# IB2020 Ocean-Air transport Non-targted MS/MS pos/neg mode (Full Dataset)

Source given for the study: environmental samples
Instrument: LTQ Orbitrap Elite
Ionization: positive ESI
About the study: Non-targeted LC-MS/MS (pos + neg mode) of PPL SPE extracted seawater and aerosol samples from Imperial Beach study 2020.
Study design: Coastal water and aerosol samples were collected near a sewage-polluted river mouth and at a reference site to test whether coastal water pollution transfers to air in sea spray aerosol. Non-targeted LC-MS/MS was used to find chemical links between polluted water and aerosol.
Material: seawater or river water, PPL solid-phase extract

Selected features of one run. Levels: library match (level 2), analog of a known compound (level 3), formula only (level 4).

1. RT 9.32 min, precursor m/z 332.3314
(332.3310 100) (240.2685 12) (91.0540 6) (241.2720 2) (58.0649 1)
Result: [M]+ of C23H42N: Benzyl-dimethyl-tetradecylammonium, CCCCCCCCCCCCCC[N+](C)(C)Cc1ccccc1, or an isomer much like it. Class: Benzene and substituted derivatives. (p = 0.97).
Candidates for C23H42N [M]+, with the chance of each: Benzyl-dimethyl-tetradecylammonium, CCCCCCCCCCCCCC[N+](C)(C)Cc1ccccc1 (0.97); other (0.03)
Peaks: m/z 332.3310 precursor; m/z 240.2685 C16H34N+ loss of C7H8; m/z 91.0540 C7H7+; m/z 58.0649 C3H8N+

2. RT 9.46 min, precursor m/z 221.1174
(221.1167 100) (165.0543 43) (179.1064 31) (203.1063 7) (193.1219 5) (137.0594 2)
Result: Ion formula C13H17O3+; adduct and structure open. (p = 1.00).
Peaks: m/z 221.1167 precursor; m/z 203.1063 C13H15O2+ loss of H2O; m/z 193.1219 C12H17O2+ loss of CO; m/z 179.1064 C11H15O2+ loss of C2H2O; m/z 165.0543 C9H9O3+ loss of C4H8; m/z 137.0594 C8H9O2+ loss of C5H8O

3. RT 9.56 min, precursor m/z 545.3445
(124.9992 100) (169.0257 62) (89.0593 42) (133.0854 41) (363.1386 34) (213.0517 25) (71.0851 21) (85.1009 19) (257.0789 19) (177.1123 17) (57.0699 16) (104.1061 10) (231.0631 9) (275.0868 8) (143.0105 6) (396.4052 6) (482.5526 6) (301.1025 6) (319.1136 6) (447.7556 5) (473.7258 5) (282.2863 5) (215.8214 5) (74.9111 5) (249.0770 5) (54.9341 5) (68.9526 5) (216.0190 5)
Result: Ion C25H54O10P+, likely [M+H]+ of C25H53O10P; structure open. Class: Organic phosphoric acids and derivatives. (p = 0.94).
Candidates for C25H53O10P [M+H]+, with the chance of each: CCCCCCCCCCCCCOCCOCCOCCOCCOCCOCCOP(=O)(O)O (0.18); CC(C)CCCCCCCCCCOCCOCCOCCOCCOCCOCCOP(=O)(O)O (0.08); other (0.74)
Peaks: m/z 319.1136 C10H24O9P+; m/z 231.0631 C6H16O7P+; m/z 213.0517 C6H14O6P+; m/z 177.1123 C8H17O4+; m/z 169.0257 C4H10O5P+; m/z 143.0105 C2H8O5P+; m/z 133.0854 C6H13O3+; m/z 124.9992 C2H6O4P+; m/z 89.0593 C4H9O2+; m/z 85.1009 C6H13+; m/z 71.0851 C5H11+; m/z 57.0699 C4H9+

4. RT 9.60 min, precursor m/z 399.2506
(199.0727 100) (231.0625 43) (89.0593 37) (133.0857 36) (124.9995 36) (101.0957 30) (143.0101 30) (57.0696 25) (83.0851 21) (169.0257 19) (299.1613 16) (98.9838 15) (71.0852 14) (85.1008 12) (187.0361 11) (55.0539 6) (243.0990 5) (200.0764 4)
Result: Ion C18H40O7P+, likely [M+H]+ of C18H39O7P; structure open. Class: Organic phosphoric acids and derivatives. (p = 0.93).
Candidates for C18H39O7P [M+H]+, with the chance of each: 2-[2-(2-dodecoxyethoxy)ethoxy]ethyl dihydrogen phosphate, CCCCCCCCCCCCOCCOCCOCCOP(=O)(O)O (0.39); other (0.61)
Peaks: m/z 299.1613 C12H28O6P+; m/z 243.0990 C8H20O6P+; m/z 231.0625 C6H16O7P+; m/z 199.0727 C6H16O5P+; m/z 187.0361 C4H12O6P+; m/z 169.0257 C4H10O5P+; m/z 143.0101 C2H8O5P+; m/z 133.0857 C6H13O3+; m/z 124.9995 C2H6O4P+; m/z 101.0957 C6H13O+; m/z 98.9838 H4O4P+; m/z 89.0593 C4H9O2+; m/z 85.1008 C6H13+; m/z 83.0851 C6H11+; m/z 71.0852 C5H11+; m/z 57.0696 C4H9+; m/z 55.0539 C4H7+

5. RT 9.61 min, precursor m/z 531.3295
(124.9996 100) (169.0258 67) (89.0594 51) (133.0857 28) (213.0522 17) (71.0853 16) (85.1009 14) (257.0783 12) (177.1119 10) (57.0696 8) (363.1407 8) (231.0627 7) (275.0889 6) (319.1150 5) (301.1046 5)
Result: Ion C24H52O10P+, likely [M+H]+ of C24H51O10P; structure open. Class: Organic phosphoric acids and derivatives. (p = 0.97).
Candidates for C24H51O10P [M+H]+, with the chance of each: CCCCCCCCCCCCOCCOCCOCCOCCOCCOCCOP(=O)(O)O (in silico) (0.21); other (0.79)
Peaks: m/z 363.1407 C12H28O10P+; m/z 319.1150 C10H24O9P+; m/z 301.1046 C10H22O8P+; m/z 275.0889 C8H20O8P+; m/z 257.0783 C8H18O7P+; m/z 231.0627 C6H16O7P+; m/z 213.0522 C6H14O6P+; m/z 177.1119 C8H17O4+; m/z 169.0258 C4H10O5P+; m/z 133.0857 C6H13O3+; m/z 124.9996 C2H6O4P+; m/z 89.0594 C4H9O2+; m/z 85.1009 C6H13+; m/z 71.0853 C5H11+; m/z 57.0696 C4H9+

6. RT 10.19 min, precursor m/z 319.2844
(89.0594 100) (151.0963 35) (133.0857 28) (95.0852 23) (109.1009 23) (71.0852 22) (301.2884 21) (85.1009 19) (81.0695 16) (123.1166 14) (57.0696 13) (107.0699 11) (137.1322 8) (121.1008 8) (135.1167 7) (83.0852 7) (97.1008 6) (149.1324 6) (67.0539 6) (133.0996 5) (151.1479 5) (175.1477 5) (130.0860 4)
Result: [M+H]+ of C18H38O4. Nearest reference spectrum Triethylene Glycol Monododecyl Ether, C(CCCCC)CCCCCCOCCOCCOCCO; the fit is partial, so an isomer is as likely. Chain, branch and double-bond positions are not determined.
Peaks: m/z 151.0963 C6H15O4+; m/z 107.0699 C4H11O3+; m/z 97.1008 C7H13+; m/z 85.1009 C6H13+; m/z 71.0852 C5H11+; m/z 57.0696 C4H9+

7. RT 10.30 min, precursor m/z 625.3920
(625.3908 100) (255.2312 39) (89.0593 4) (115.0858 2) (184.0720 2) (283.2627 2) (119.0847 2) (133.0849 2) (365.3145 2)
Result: No annotation.

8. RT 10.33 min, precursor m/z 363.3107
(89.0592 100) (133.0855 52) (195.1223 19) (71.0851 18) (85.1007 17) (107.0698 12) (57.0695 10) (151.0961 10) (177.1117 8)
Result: [M+H]+ of 3,6,9,12-Tetraoxatetracosan-1-ol (C20H42O5); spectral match. CCCCCCCCCCCCOCCOCCOCCOCCO Chain isomers are possible.
Peaks: m/z 195.1223 C8H19O5+; m/z 151.0961 C6H15O4+; m/z 107.0698 C4H11O3+; m/z 85.1007 C6H13+; m/z 71.0851 C5H11+; m/z 57.0695 C4H9+

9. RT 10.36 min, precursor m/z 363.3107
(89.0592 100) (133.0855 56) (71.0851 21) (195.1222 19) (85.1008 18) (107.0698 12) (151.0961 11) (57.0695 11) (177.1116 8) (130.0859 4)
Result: Level 2: 3,6,9,12-Tetraoxatetracosan-1-ol | C20H42O5 | [M+H]+ | CCCCCCCCCCCCOCCOCCOCCOCCO Chain isomers are possible.
Peaks: m/z 195.1222 C8H19O5+; m/z 151.0961 C6H15O4+; m/z 107.0698 C4H11O3+; m/z 85.1008 C6H13+; m/z 71.0851 C5H11+; m/z 57.0695 C4H9+

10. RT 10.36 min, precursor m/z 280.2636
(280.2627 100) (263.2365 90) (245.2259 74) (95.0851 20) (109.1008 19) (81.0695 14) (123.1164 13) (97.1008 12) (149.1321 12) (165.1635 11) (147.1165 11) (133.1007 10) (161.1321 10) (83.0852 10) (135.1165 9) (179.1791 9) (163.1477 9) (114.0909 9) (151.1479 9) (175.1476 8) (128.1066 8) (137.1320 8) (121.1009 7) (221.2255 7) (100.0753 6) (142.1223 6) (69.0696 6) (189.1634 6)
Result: Ion formula C18H34NO+; adduct and structure open. (p = 0.97).
Peaks: m/z 280.2627 precursor; m/z 263.2365 C18H31O+ loss of NH3; m/z 245.2259 C18H29+ loss of H2O + NH3; m/z 221.2255 C16H29+ loss of C2H5NO; m/z 179.1791 C13H23+; m/z 165.1635 C12H21+; m/z 163.1477 C12H19+; m/z 151.1479 C11H19+; m/z 149.1321 C11H17+; m/z 147.1165 C11H15+; m/z 142.1223 C8H16NO+; m/z 137.1320 C10H17+; m/z 135.1165 C10H15+; m/z 133.1007 C10H13+; m/z 128.1066 C7H14NO+; m/z 123.1164 C9H15+; m/z 121.1009 C9H13+; m/z 114.0909 C6H12NO+; m/z 109.1008 C8H13+; m/z 100.0753 C5H10NO+; m/z 97.1008 C7H13+; m/z 95.0851 C7H11+; m/z 83.0852 C6H11+; m/z 81.0695 C6H9+; m/z 69.0696 C5H9+

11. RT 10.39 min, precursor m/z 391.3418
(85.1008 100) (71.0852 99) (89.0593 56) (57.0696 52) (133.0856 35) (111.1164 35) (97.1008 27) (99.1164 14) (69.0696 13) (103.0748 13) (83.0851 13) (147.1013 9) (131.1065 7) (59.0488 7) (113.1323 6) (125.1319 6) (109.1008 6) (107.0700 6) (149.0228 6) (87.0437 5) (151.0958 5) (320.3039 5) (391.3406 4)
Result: Ion C22H47O5+, likely [M+H]+ of C22H46O5; structure open. Class: Organooxygen compounds. (p = 0.97).
Candidates for C22H46O5 [M+H]+, with the chance of each: 2-[2-[2-(2-tetradecoxyethoxy)ethoxy]ethoxy]ethanol, CCCCCCCCCCCCCCOCCOCCOCCOCCO (0.16); CCCCCCCCCCCCCOCC(C)OCCOCCOCCO (in silico) (0.03); other (0.81)
Peaks: m/z 391.3406 precursor; m/z 151.0958 C6H15O4+; m/z 147.1013 C7H15O3+; m/z 131.1065 C7H15O2+; m/z 125.1319 C9H17+; m/z 113.1323 C8H17+; m/z 111.1164 C8H15+; m/z 109.1008 C8H13+; m/z 107.0700 C4H11O3+; m/z 103.0748 C5H11O2+; m/z 99.1164 C7H15+; m/z 97.1008 C7H13+; m/z 87.0437 C4H7O2+; m/z 85.1008 C6H13+; m/z 83.0851 C6H11+; m/z 71.0852 C5H11+; m/z 69.0696 C5H9+; m/z 59.0488 C3H7O+; m/z 57.0696 C4H9+

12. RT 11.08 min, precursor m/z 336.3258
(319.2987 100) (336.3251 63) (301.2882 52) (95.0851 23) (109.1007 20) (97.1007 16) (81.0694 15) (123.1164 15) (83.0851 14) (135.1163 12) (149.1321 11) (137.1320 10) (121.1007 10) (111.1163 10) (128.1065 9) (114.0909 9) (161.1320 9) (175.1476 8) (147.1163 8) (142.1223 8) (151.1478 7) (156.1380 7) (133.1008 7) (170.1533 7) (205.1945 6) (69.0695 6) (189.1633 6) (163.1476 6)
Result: Ion formula C22H42NO+; adduct and structure open. (p = 0.99).
Peaks: m/z 336.3251 precursor; m/z 319.2987 C22H39O+ loss of NH3; m/z 301.2882 C22H37+ loss of H2O + NH3; m/z 205.1945 C15H25+; m/z 175.1476 C13H19+; m/z 170.1533 C10H20NO+; m/z 163.1476 C12H19+; m/z 161.1320 C12H17+; m/z 156.1380 C9H18NO+; m/z 151.1478 C11H19+; m/z 149.1321 C11H17+; m/z 147.1163 C11H15+; m/z 142.1223 C8H16NO+; m/z 137.1320 C10H17+; m/z 135.1163 C10H15+; m/z 133.1008 C10H13+; m/z 128.1065 C7H14NO+; m/z 123.1164 C9H15+; m/z 121.1007 C9H13+; m/z 114.0909 C6H12NO+; m/z 111.1163 C8H15+; m/z 109.1007 C8H13+; m/z 97.1007 C7H13+; m/z 95.0851 C7H11+; m/z 83.0851 C6H11+; m/z 81.0694 C6H9+; m/z 69.0695 C5H9+

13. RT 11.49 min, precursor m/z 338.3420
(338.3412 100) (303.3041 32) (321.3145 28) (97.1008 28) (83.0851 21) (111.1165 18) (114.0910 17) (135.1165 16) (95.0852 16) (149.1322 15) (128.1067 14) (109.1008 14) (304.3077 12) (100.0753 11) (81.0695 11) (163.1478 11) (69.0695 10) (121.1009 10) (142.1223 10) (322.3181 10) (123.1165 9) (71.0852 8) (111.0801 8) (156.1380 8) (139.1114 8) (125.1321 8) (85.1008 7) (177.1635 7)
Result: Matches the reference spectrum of FA 22:1 amide: C22H43NO, ion [M+H]+. The chain is known only by its carbons and double bonds.
Peaks: m/z 338.3412 precursor; m/z 321.3145 C22H41O+ loss of NH3; m/z 303.3041 C22H39+ loss of H2O + NH3; m/z 177.1635 C13H21+; m/z 163.1478 C12H19+; m/z 156.1380 C9H18NO+; m/z 149.1322 C11H17+; m/z 142.1223 C8H16NO+; m/z 139.1114 C9H15O+; m/z 135.1165 C10H15+; m/z 128.1067 C7H14NO+; m/z 125.1321 C9H17+; m/z 123.1165 C9H15+; m/z 121.1009 C9H13+; m/z 114.0910 C6H12NO+; m/z 111.1165 C8H15+; m/z 111.0801 C7H11O+; m/z 109.1008 C8H13+; m/z 100.0753 C5H10NO+; m/z 97.1008 C7H13+; m/z 95.0852 C7H11+; m/z 85.1008 C6H13+; m/z 83.0851 C6H11+; m/z 81.0695 C6H9+

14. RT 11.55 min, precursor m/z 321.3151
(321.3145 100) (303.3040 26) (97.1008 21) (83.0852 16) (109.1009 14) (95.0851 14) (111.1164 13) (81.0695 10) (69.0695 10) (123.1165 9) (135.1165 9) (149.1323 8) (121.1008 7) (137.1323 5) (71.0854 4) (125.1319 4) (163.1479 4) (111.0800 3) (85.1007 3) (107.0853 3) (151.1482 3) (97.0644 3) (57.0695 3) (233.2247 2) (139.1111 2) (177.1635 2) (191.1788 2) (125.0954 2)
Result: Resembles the [M+H-H2O]+ spectrum of FA 18:1 (m/z 265.2526); the precursor differs by +C4H8. 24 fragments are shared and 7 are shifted. That gives C22H41O+. Probably C4H8 more (longer chain); the site is not known. May be an in-source fragment of 13.
Peaks: m/z 321.3145 precursor; m/z 303.3040 C22H39+ loss of H2O; m/z 191.1788 C14H23+; m/z 177.1635 C13H21+; m/z 163.1479 C12H19+; m/z 151.1482 C11H19+; m/z 149.1323 C11H17+; m/z 139.1111 C9H15O+; m/z 137.1323 C10H17+; m/z 135.1165 C10H15+; m/z 125.1319 C9H17+; m/z 125.0954 C8H13O+; m/z 123.1165 C9H15+; m/z 121.1008 C9H13+; m/z 111.1164 C8H15+; m/z 111.0800 C7H11O+; m/z 109.1009 C8H13+; m/z 107.0853 C8H11+; m/z 97.1008 C7H13+; m/z 97.0644 C6H9O+; m/z 95.0851 C7H11+; m/z 85.1007 C6H13+; m/z 83.0852 C6H11+; m/z 81.0695 C6H9+; m/z 71.0854 C5H11+; m/z 69.0695 C5H9+; m/z 57.0695 C4H9+

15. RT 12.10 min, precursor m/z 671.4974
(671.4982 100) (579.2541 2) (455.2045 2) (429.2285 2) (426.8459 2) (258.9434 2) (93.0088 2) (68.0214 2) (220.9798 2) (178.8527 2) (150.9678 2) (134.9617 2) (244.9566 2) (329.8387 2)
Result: Unassigned.

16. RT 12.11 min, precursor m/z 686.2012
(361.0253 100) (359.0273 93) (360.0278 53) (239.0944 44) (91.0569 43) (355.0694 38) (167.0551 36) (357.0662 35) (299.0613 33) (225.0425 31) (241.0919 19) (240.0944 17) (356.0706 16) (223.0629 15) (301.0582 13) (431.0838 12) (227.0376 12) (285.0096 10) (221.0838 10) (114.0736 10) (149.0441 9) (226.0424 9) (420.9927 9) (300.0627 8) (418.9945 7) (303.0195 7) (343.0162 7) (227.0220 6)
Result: No confident match or formula.

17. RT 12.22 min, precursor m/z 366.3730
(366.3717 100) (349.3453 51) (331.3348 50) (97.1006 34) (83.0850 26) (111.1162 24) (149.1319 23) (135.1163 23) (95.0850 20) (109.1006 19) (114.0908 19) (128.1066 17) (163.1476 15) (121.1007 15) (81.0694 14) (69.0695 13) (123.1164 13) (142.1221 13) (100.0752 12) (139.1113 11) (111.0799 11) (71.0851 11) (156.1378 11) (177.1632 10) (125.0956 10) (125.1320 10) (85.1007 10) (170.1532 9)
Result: Ion C24H48NO+, likely [M+H]+ of C24H47NO; structure open. (p = 0.97).
Peaks: m/z 366.3717 precursor; m/z 349.3453 C24H45O+ loss of NH3; m/z 331.3348 C24H43+ loss of H2O + NH3; m/z 177.1632 C13H21+; m/z 170.1532 C10H20NO+; m/z 163.1476 C12H19+; m/z 156.1378 C9H18NO+; m/z 149.1319 C11H17+; m/z 142.1221 C8H16NO+; m/z 139.1113 C9H15O+; m/z 135.1163 C10H15+; m/z 128.1066 C7H14NO+; m/z 125.1320 C9H17+; m/z 125.0956 C8H13O+; m/z 123.1164 C9H15+; m/z 121.1007 C9H13+; m/z 114.0908 C6H12NO+; m/z 111.1162 C8H15+; m/z 111.0799 C7H11O+; m/z 109.1006 C8H13+; m/z 100.0752 C5H10NO+; m/z 97.1006 C7H13+; m/z 95.0850 C7H11+; m/z 85.1007 C6H13+; m/z 83.0850 C6H11+; m/z 81.0694 C6H9+; m/z 71.0851 C5H11+; m/z 69.0695 C5H9+

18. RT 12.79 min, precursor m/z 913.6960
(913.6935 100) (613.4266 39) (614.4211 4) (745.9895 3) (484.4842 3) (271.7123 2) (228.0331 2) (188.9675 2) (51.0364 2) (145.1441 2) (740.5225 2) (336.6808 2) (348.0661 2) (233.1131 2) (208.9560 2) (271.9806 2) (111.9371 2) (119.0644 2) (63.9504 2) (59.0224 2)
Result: Unknown.

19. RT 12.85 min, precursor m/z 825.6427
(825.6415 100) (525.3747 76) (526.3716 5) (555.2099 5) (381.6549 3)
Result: No confident match or formula.

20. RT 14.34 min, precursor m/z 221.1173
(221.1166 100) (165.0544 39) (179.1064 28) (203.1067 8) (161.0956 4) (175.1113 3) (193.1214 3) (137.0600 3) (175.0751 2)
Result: Ion formula C13H17O3+; adduct and structure open. (p = 1.00).
Peaks: m/z 221.1166 precursor; m/z 203.1067 C13H15O2+ loss of H2O; m/z 193.1214 C12H17O2+ loss of CO; m/z 179.1064 C11H15O2+ loss of C2H2O; m/z 175.1113 C12H15O+ loss of CH2O2; m/z 175.0751 C11H11O2+ loss of C2H6O; m/z 165.0544 C9H9O3+ loss of C4H8; m/z 161.0956 C11H13O+ loss of C2H4O2; m/z 137.0600 C8H9O2+ loss of C5H8O

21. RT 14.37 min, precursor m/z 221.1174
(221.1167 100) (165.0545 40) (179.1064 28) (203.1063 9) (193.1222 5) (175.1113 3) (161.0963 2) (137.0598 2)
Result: Ion formula C13H17O3+; adduct and structure open. (p = 1.00).
Peaks: m/z 221.1167 precursor; m/z 203.1063 C13H15O2+ loss of H2O; m/z 193.1222 C12H17O2+ loss of CO; m/z 179.1064 C11H15O2+ loss of C2H2O; m/z 175.1113 C12H15O+ loss of CH2O2; m/z 165.0545 C9H9O3+ loss of C4H8; m/z 161.0963 C11H13O+ loss of C2H4O2; m/z 137.0598 C8H9O2+ loss of C5H8O

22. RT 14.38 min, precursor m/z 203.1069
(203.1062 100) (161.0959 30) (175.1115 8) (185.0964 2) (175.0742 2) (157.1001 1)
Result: Ion formula C13H15O2+; adduct and structure open. (p = 1.00).
Peaks: m/z 203.1062 precursor; m/z 185.0964 C13H13O+ loss of H2O; m/z 175.1115 C12H15O+ loss of CO; m/z 175.0742 C11H11O2+ loss of C2H4; m/z 161.0959 C11H13O+ loss of C2H2O; m/z 157.1001 C12H13+ loss of CH2O2
